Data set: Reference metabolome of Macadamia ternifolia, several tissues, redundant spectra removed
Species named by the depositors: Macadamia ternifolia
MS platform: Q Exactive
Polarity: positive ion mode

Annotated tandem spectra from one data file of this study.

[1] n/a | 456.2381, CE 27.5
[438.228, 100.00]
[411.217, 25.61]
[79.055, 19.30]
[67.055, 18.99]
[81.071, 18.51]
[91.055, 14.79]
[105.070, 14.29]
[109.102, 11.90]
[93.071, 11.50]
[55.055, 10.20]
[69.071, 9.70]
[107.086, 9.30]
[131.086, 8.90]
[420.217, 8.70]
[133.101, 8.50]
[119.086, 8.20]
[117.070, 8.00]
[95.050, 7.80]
Tentative composition C26H34NO6+.
Assigned peaks: 438.228 C26H32NO5+ loss of H2O | 420.217 C26H30NO4+ loss of 2 H2O | 411.217 C25H31O5+ loss of CH3NO | 133.101 C10H13+ | 131.086 C10H11+ | 119.086 C9H11+ | 117.070 C9H9+ | 109.102 C8H13+ | 107.086 C8H11+ | 105.070 C8H9+ | 95.050 C6H7O+ | 93.071 C7H9+ | 91.055 C7H7+ | 81.071 C6H9+ | 79.055 C6H7+ | 69.071 C5H9+ | 67.055 C5H7+ | 55.055 C4H7+

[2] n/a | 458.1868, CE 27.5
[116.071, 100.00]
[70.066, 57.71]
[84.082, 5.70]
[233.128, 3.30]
The ion is C17H32NO13+.
Assigned peaks: 116.071 C5H10NO2+ | 84.082 C5H10N+ | 70.066 C4H8N+

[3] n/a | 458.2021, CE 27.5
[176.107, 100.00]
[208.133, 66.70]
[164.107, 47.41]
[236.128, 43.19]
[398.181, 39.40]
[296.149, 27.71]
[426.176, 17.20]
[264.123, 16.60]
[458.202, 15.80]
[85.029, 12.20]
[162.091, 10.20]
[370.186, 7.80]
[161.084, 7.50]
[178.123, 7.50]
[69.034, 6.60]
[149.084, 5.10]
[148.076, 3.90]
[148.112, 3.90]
Likely formula C21H31NO10 ([M+H]+, ion C21H32NO10+).
Assigned peaks: 458.202 C21H32NO10+ precursor | 426.176 C20H28NO9+ loss of CH4O | 398.181 C19H28NO8+ loss of C2H4O2 | 370.186 C18H28NO7+ loss of C3H4O3 | 296.149 C15H22NO5+ | 264.123 C14H18NO4+ | 236.128 C13H18NO3+ | 208.133 C12H18NO2+ | 178.123 C11H16NO+ | 176.107 C11H14NO+ | 164.107 C10H14NO+ | 162.091 C10H12NO+ | 85.029 C4H5O2+ | 69.034 C4H5O+
